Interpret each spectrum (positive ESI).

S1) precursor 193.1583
(95.0856, 999) <C7H11+ (C6H10O lost)>;
(67.0538, 715) <C5H7+>;
(81.0707, 546);
(193.1573, 521) <C13H21O+ (precursor)>;
(123.0794, 401) <C8H11O+ (C5H10 lost)>;
(105.0694, 339) <C8H9+ (C5H12O lost)>;
(135.0426, 306);
(55.0547, 299) <C4H7+>;
(137.0959, 243) <C9H13O+ (C4H8 lost)>;
(119.0832, 224)
Interpretation: Ion formula C13H21O+; adduct and structure open. Estimated probability 1.00.

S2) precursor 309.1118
(251.0689, 999) <C16H11O3+ (C3H6O lost)>;
(163.0386, 912) <C9H7O3+>;
(43.0183, 323) <C2H3O+>;
(147.0794, 152) <C10H11O+>;
(173.0225, 72);
(175.0367, 53);
(252.0720, 35);
(164.0431, 27);
(193.1213, 27);
(121.0988, 26)
Interpretation: Likely formula C19H16O4 ([M+H]+, ion C19H17O4+). Class: Coumarins and derivatives. Estimated probability 0.95.

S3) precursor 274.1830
(69.0701, 999) <C5H9+>;
(169.1019, 913);
(95.0846, 683) <C7H11+>;
(55.0543, 479) <C4H7+>;
(81.0697, 452) <C6H9+>;
(183.1188, 335) <C11H19S+ (C3H9NO2 lost)>;
(137.1303, 317);
(85.0111, 315) <C4H5S+>;
(83.0858, 306) <C6H11+>;
(97.1012, 285) <C7H13+>
Interpretation: Ion formula C14H28NO2S+; adduct and structure open. Estimated probability 0.99.

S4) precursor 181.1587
(81.0700, 999) <C6H9+>;
(55.0543, 917) <C4H7+>;
(43.0545, 482) <C3H7+>;
(69.0697, 420) <C5H9+>;
(79.0543, 371) <C6H7+>;
(97.1022, 302);
(57.0330, 293) <C3H5O+>;
(107.0830, 237);
(83.0831, 236);
(83.0487, 224) <C5H7O+ (C7H14 lost)>
Interpretation: Ion formula C12H21O+; adduct and structure open. Estimated probability 1.00.

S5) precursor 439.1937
(217.0313, 999) <C6H10NaO7+>;
(199.0208, 721) <C6H8NaO6+>;
(245.1505, 689) <C14H22NaO2+>;
(263.1604, 123) <C14H24NaO3+>;
(181.0097, 96) <C6H6NaO5+>;
(163.1497, 84);
(246.1513, 47);
(439.1949, 34) <C20H32NaO9+ (precursor)>;
(130.0483, 31);
(306.1541, 30)
Interpretation: Likely formula C20H32O9 ([M+Na]+, ion C20H32NaO9+). Estimated probability 0.96.

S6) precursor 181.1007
(166.0771, 999) <C13H10+•>;
(165.0692, 531) <C13H9+ (CH4 lost)>;
(181.1004, 239) <C14H13+ (precursor)>;
(179.0854, 140);
(141.0696, 77) <C11H9+ (C3H4 lost)>;
(153.0709, 65);
(124.0509, 30);
(55.0192, 22)
Interpretation: Ion formula C14H13+; adduct and structure open. Estimated probability 1.00.

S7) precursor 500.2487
(289.1781, 999) <C18H25O3+>;
(191.1065, 463) <C12H15O2+>;
(151.0745, 459) <C9H11O2+>;
(163.0744, 208) <C10H11O2+>;
(141.0166, 172);
(175.0738, 143);
(307.1888, 121) <C18H27O4+>;
(291.0824, 94);
(290.1809, 80);
(152.0755, 61)
Interpretation: Likely formula C24H34O10 ([M+NH4]+, ion C24H38NO10+). Estimated probability 0.94.

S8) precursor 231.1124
(189.1014, 999) <C11H13N2O+ (C2H2O lost)>;
(231.1120, 604) <C13H15N2O2+ (precursor)>;
(148.0747, 433) <C9H10NO+ (C4H5NO lost)>;
(144.0797, 354) <C10H10N+ (C3H5NO2 lost)>;
(203.1152, 349);
(120.0795, 335);
(84.9598, 327);
(161.1068, 323) <C10H13N2+ (C3H2O2 lost)>;
(43.0187, 252) <C2H3O+>;
(188.1032, 233)
Interpretation: Ion formula C13H15N2O2+; adduct and structure open. Estimated probability 0.91.

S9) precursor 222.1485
(121.0885, 999) <C8H11N+•>;
(176.1432, 839) <C12H18N+ (CH2O2 lost)>;
(122.0959, 324) <C8H12N+>;
(161.1181, 64);
(70.0647, 53) <C4H8N+>;
(77.0397, 47);
(107.0838, 34);
(93.0692, 32);
(108.0790, 31);
(120.0790, 29)
Interpretation: Ion formula C13H20NO2+; adduct and structure open. Class: Carboxylic acids and derivatives. Estimated probability 1.00.

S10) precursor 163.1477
(79.0541, 999) <C6H7+ (C6H12 lost)>;
(107.0852, 885) <C8H11+ (C4H8 lost)>;
(93.0704, 643) <C7H9+ (C5H10 lost)>;
(81.0701, 602) <C6H9+ (C6H10 lost)>;
(55.0546, 389) <C4H7+>;
(91.0550, 362) <C7H7+ (C5H12 lost)>;
(121.0996, 335);
(67.0541, 294) <C5H7+ (C7H12 lost)>;
(41.0388, 290) <C3H5+>;
(95.0849, 255) <C7H11+ (C5H8 lost)>
Interpretation: Ion formula C12H19+; adduct and structure open. Estimated probability 0.99.

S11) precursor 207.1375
(81.0700, 999) <C6H9+>;
(79.0541, 540) <C6H7+>;
(171.1163, 447) <C13H15+ (2 H2O lost)>;
(133.1013, 423) <C10H13+ (C3H6O2 lost)>;
(91.0536, 407) <C7H7+>;
(189.1272, 403) <C13H17O+ (H2O lost)>;
(147.1165, 364) <C11H15+ (C2H4O2 lost)>;
(123.0800, 356) <C8H11O+ (C5H8O lost)>;
(93.0689, 331) <C7H9+>;
(95.0854, 300) <C7H11+>
Interpretation: Ion formula C13H19O2+; adduct and structure open. Estimated probability 1.00.

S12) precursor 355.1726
(199.0203, 999) <C6H8NaO6+>;
(163.0001, 493);
(83.0855, 446) <C6H11+>;
(217.0315, 382) <C6H10NaO7+>;
(355.1728, 278) <C16H28NaO7+ (precursor)>;
(181.0092, 201);
(157.0102, 105) <C4H6NaO5+>;
(57.0699, 98) <C4H9+>;
(96.9899, 57) <C2H2NaO3+>;
(337.1648, 35)
Interpretation: Likely formula C16H28O7 ([M+Na]+, ion C16H28NaO7+). Class: Organooxygen compounds. Estimated probability 0.99.
Structure candidates for C16H28O7 [M+Na]+, most likely first: 0.42 CC1CCC(C(C)C)C(OC2OC(C(=O)O)C(O)C(O)C2O)C1 | 0.58 not listed

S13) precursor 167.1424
(55.0540, 999) <C4H7+>;
(69.0704, 453) <C5H9+ (C6H10O lost)>;
(79.0548, 361) <C6H7+ (C5H12O lost)>;
(93.0695, 267) <C7H9+ (C4H10O lost)>;
(67.0541, 248) <C5H7+>;
(165.0695, 247);
(83.0497, 183) <C5H7O+ (C6H12 lost)>;
(57.0351, 169);
(81.0700, 143) <C6H9+ (C5H10O lost)>;
(41.0389, 136) <C3H5+>
Interpretation: Ion formula C11H19O+; adduct and structure open. Estimated probability 0.94.
Structure candidates for C11H22O3 [M+H-2H2O]+, most likely first: 0.16 11-hydroxyundecanoic acid, O=C(O)CCCCCCCCCCO | 0.84 not listed

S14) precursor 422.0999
(286.0261, 999) <C15H9ClNO3+>;
(318.0517, 505) <C16H13ClNO4+>;
(422.0991, 365) <C20H21ClNO7+ (precursor)>;
(376.0600, 157);
(346.0826, 139) <C18H17ClNO4+ from *Cc1nc(C)c(C(=O)OC)c(-c2ccccc2Cl)c1C(=O)OCC>;
(348.0587, 95);
(258.0320, 76);
(319.0518, 51);
(287.0287, 50)
Interpretation: C20H20ClNO7, seen as [M+H]+. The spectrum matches O-Des[2-aminoethyl]-O-carboxymethyl dehydroamlodipine, CCOC(=O)c1c(COCC(=O)O)nc(C)c(C(=O)OC)c1-c1ccccc1Cl (MSI level 2). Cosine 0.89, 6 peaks.

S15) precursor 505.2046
(329.1715, 999) <C18H26NaO4+>;
(505.2016, 591) <C24H34NaO10+ (precursor)>;
(330.1751, 112);
(199.0178, 35);
(159.0843, 30);
(188.1602, 26)
Interpretation: Likely formula C24H34O10 ([M+Na]+, ion C24H34NaO10+). Estimated probability 0.96.

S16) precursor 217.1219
(81.0697, 999) <C6H9+>;
(109.0644, 692) <C7H9O+>;
(121.0641, 465) <C8H9O+ (C6H8O lost)>;
(217.1221, 417) <C14H17O2+ (precursor)>;
(175.1096, 411);
(157.1002, 292) <C12H13+ (C2H4O2 lost)>;
(171.1177, 243);
(142.0768, 220) <C11H10+•>;
(199.1102, 219);
(105.0693, 213) <C8H9+>
Interpretation: Ion formula C14H17O2+; adduct and structure open. Estimated probability 0.99.

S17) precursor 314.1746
(229.0847, 999) <C14H13O3+ (C5H11N lost)>;
(112.0754, 743) <C6H10NO+>;
(169.0641, 506) <C12H9O+>;
(227.1167, 428);
(197.0589, 285) <C13H9O2+>;
(212.1998, 283);
(269.1279, 249);
(69.0701, 236) <C5H9+>;
(201.0871, 218);
(255.1105, 199)
Interpretation: Ion formula C19H24NO3+; adduct and structure open. Class: Phenols. Estimated probability 1.00.

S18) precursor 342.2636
(85.0287, 999) <C4H5O2+>;
(342.2636, 352) <C19H36NO4+ (precursor)>;
(60.0816, 134) <C3H10N+>;
(181.1580, 72) <C12H21O+>;
(283.1874, 71);
(97.1020, 54);
(163.1490, 53);
(144.1018, 42) <C7H14NO2+>;
(83.0853, 27);
(107.0847, 24)
Interpretation: Ion formula C19H36NO4+; adduct and structure open. Class: Fatty Acyls. Estimated probability 1.00.

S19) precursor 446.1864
(321.0996, 999) <C14H17N4O3S+>;
(304.0745, 403) <C14H14N3O3S+>;
(286.0643, 326) <C14H12N3O2S+>;
(167.0161, 284) <C8H7O2S+>;
(100.1119, 276) <C6H14N+>;
(103.0538, 215) <C8H7+>;
(120.0570, 156) <C8H8O+•>;
(347.0783, 154) <C15H15N4O4S+ (C6H13N lost)>;
(235.1310, 136) <C12H17N3O2+•>;
(256.1101, 122) <C11H18N3O2S+>
Interpretation: Likely formula C21H27N5O4S ([M+H]+, ion C21H28N5O4S+). Class: Benzene and substituted derivatives. Estimated probability 0.95.

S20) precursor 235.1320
(81.0701, 999) <C6H9+>;
(189.1278, 802) <C13H17O+ (CH2O2 lost)>;
(121.0648, 673) <C8H9O+>;
(235.1329, 610) <C14H19O3+ (precursor)>;
(157.0995, 518);
(175.1105, 487) <C12H15O+ (C2H4O2 lost)>;
(105.0699, 403) <C8H9+>;
(109.0646, 396) <C7H9O+>;
(93.0700, 370) <C7H9+>;
(79.0547, 328) <C6H7+>
Interpretation: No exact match. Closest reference: Rupestonic acid, C=C(C(=O)O)C1CCC(C)C2CC(=O)C(C)=C2C1 ([M+H]+ 249.1485), shifted by -14.0157 (-CH2). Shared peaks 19, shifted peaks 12. So [M+H]+ of C14H18O3. The scaffold is a hypothesis.

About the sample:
Sample origin: Homo sapiens
Instrument: 6545 Q-TOF LC/MS
Dataset: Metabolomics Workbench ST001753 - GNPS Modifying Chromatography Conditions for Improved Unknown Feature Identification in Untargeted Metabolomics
